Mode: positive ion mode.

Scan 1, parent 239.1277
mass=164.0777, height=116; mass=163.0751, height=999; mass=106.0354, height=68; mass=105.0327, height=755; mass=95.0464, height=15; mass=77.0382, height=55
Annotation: C13H19O4+; most likely C13H18O4 as [M+H]+. No structure assigned. Likely class: Benzene and substituted derivatives. Retention 3.5 min.
Peak assignments: 77.0382 = C6H5+; 105.0327 = C7H5O+; 163.0751 = C10H11O2+ (C3H8O2 lost)
Candidates for C13H18O4 [M+H]+, with the chance of each: 1-(2-hydroxypropoxy)propan-2-yl benzoate, CC(O)COCC(C)OC(=O)c1ccccc1: 30%; 3-(3-hydroxypropoxy)propyl benzoate, O=C(OCCCOCCCO)c1ccccc1: 12%; 2-(2-hydroxypropoxy)propyl benzoate, CC(O)COC(C)COC(=O)c1ccccc1: 6%; 1-(1-hydroxypropan-2-yloxy)propan-2-yl benzoate, CC(CO)OCC(C)OC(=O)c1ccccc1: 6%; 2-(1-hydroxypropan-2-yloxy)propyl benzoate, CC(CO)OC(C)COC(=O)c1ccccc1: 3%; not listed: 43%

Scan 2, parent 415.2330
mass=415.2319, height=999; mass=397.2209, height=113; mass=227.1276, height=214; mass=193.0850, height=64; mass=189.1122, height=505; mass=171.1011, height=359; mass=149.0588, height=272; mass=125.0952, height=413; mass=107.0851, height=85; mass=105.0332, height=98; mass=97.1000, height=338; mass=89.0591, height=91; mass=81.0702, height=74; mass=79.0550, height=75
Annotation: Composition C21H35O8+; not identified further. Retention 3.6 min.
Peak assignments: 81.0702 = C6H9+; 89.0591 = C4H9O2+; 97.1000 = C7H13+; 105.0332 = C7H5O+; 107.0851 = C8H11+; 125.0952 = C8H13O+; 149.0588 = C9H9O2+; 171.1011 = C9H15O3+; 189.1122 = C9H17O4+; 193.0850 = C11H13O3+; 227.1276 = C12H19O4+; 397.2209 = C21H33O7+ (H2O lost); 415.2319 = C21H35O8+ (precursor)

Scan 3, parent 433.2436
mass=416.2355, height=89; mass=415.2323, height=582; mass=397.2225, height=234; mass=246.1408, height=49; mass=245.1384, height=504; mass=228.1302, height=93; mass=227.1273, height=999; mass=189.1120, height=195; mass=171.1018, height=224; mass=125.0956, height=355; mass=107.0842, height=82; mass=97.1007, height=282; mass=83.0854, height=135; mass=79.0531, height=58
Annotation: Best ion formula, uncertain: C21H37O9+. Retention 3.6 min.
Peak assignments: 79.0531 = C6H7+; 83.0854 = C6H11+; 97.1007 = C7H13+; 107.0842 = C8H11+; 125.0956 = C8H13O+; 171.1018 = C9H15O3+; 189.1120 = C9H17O4+; 227.1273 = C12H19O4+; 415.2323 = C21H35O8+ (H2O lost)

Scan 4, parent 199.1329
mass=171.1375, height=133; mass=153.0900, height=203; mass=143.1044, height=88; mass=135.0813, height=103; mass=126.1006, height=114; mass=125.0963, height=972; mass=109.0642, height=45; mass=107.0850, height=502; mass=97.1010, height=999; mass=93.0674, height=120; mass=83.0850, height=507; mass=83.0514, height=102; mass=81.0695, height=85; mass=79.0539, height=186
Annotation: Composition C11H19O3+; not identified further. Retention 3.7 min.
Peak assignments: 79.0539 = C6H7+; 81.0695 = C6H9+; 83.0850 = C6H11+; 97.1010 = C7H13+; 107.0850 = C8H11+ (C3H8O3 lost); 109.0642 = C7H9O+ (C4H10O2 lost); 125.0963 = C8H13O+ (C3H6O2 lost); 153.0900 = C9H13O2+ (C2H6O lost); 171.1375 = C10H19O2+ (CO lost)
Candidates for C11H20O4 [M+H-H2O]+, with the chance of each: azelaic acid monoethyl ester, CCOC(=O)CCCCCCCC(=O)O: 30%; not listed: 70%

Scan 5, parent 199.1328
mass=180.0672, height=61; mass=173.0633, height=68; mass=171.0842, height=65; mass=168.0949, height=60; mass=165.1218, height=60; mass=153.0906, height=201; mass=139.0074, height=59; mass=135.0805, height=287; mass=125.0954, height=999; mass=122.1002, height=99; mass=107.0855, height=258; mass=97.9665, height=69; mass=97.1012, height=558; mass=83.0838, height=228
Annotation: Composition C11H19O3+; not identified further. Retention 3.7 min.
Peak assignments: 97.1012 = C7H13+; 107.0855 = C8H11+ (C3H8O3 lost); 125.0954 = C8H13O+ (C3H6O2 lost); 135.0805 = C9H11O+ (C2H8O2 lost); 153.0906 = C9H13O2+ (C2H6O lost)

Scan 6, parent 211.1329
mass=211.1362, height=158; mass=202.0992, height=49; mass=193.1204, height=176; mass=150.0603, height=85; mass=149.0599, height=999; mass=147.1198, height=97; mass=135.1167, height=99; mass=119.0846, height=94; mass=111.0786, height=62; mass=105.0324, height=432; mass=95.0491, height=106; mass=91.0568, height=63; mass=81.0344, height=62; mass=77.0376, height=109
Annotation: Composition C12H19O3+; not identified further. Retention 3.7 min.
Peak assignments: 77.0376 = C6H5+; 95.0491 = C6H7O+; 105.0324 = C7H5O+; 119.0846 = C9H11+ (C3H8O3 lost); 135.1167 = C10H15+ (C2H4O3 lost); 149.0599 = C9H9O2+ (C3H10O lost)

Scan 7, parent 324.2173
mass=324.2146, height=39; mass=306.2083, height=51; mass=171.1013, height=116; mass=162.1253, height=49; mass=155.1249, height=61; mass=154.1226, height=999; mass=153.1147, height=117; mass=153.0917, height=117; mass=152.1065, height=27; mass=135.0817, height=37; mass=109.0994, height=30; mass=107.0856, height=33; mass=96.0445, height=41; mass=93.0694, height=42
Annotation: Composition C18H30NO4+; not identified further. Retention 3.7 min.
Peak assignments: 93.0694 = C7H9+; 96.0445 = C5H6NO+; 154.1226 = C9H16NO+; 171.1013 = C9H15O3+; 324.2146 = C18H30NO4+ (precursor)

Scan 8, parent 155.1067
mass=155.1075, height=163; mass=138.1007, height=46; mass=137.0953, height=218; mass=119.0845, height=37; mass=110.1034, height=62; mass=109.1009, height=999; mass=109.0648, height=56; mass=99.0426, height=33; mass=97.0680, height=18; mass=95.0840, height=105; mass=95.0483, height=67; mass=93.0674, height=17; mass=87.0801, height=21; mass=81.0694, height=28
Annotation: Composition C9H15O2+; not identified further. Retention 3.7 min.
Peak assignments: 95.0483 = C6H7O+ (C3H8O lost); 109.0648 = C7H9O+ (C2H6O lost); 109.1009 = C8H13+ (CH2O2 lost); 137.0953 = C9H13O+ (H2O lost); 155.1075 = C9H15O2+ (precursor)

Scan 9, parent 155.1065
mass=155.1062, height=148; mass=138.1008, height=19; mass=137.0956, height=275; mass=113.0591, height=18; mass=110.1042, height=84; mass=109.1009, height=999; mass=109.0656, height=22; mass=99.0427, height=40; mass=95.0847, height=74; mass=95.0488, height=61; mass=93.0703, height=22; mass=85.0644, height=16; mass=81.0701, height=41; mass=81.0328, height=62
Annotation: Composition C9H15O2+; not identified further. Retention 3.8 min.
Peak assignments: 81.0328 = C5H5O+ (C4H10O lost); 81.0701 = C6H9+ (C3H6O2 lost); 95.0488 = C6H7O+ (C3H8O lost); 95.0847 = C7H11+ (C2H4O2 lost); 109.1009 = C8H13+ (CH2O2 lost); 137.0956 = C9H13O+ (H2O lost); 155.1062 = C9H15O2+ (precursor)

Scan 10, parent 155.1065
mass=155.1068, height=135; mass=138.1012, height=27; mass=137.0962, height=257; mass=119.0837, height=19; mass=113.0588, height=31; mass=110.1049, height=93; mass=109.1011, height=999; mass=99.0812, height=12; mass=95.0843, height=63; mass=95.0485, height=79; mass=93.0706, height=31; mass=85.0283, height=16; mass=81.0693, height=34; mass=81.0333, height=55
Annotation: C9H15O2+; most likely C9H14O2 as [M+H]+. No structure assigned. Retention 3.8 min.
Peak assignments: 81.0333 = C5H5O+ (C4H10O lost); 95.0485 = C6H7O+ (C3H8O lost); 95.0843 = C7H11+ (C2H4O2 lost); 109.1011 = C8H13+ (CH2O2 lost); 137.0962 = C9H13O+ (H2O lost); 155.1068 = C9H15O2+ (precursor)
Candidates for C9H14O2 [M+H]+, with the chance of each: 2-nonen-4-olide, CCCCCC1C=CC(=O)O1: 43%; 2-butan-2-yl-2,3-dihydropyran-6-one, CCC(C)C1CC=CC(=O)O1: 5%; 2-butyl-3-methyl-2H-furan-5-one, CCCCC1OC(=O)C=C1C: 3%; not listed: 49%

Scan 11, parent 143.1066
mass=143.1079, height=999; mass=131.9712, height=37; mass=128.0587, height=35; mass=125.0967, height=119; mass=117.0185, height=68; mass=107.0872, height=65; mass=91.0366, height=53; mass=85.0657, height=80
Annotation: Unassigned. Retention 3.8 min.

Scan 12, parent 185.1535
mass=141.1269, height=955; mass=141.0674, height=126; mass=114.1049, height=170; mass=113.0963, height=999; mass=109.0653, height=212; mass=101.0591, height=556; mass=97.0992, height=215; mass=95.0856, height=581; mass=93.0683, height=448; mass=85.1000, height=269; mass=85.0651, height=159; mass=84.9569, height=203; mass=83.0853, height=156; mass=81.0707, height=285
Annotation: Composition C11H21O2+; not identified further. Retention 3.8 min.
Peak assignments: 83.0853 = C6H11+; 85.0651 = C5H9O+; 85.1000 = C6H13+; 95.0856 = C7H11+ (C4H10O2 lost); 101.0591 = C5H9O2+ (C6H12 lost); 113.0963 = C7H13O+ (C4H8O lost); 141.1269 = C9H17O+ (C2H4O lost)
Candidates for C11H20O2 [M+H]+, with the chance of each: Ethyl 3-cyclohexylpropanoate, CCOC(=O)CCC1CCCCC1: 7%; 1-[(2R,3S,6S)-3,6-dimethyloxan-2-yl]butan-2-one, CCC(=O)CC1OC(C)CCC1C: 5%; 2-(3-methylbut-3-enyl)-2-propan-2-yl-1,3-dioxolane, C=C(C)CCC1(C(C)C)OCCO1: 4%; not listed: 84%

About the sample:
Organism or sample type: Homo sapiens
Acquired on: maXis
Preparation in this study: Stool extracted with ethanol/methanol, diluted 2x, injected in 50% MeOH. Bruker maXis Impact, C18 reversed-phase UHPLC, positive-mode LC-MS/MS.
Extract: 90% EtOH
Treatment: antibiotic use within <6 months
Clinical group: vaginal birth
Material: stool
Dataset: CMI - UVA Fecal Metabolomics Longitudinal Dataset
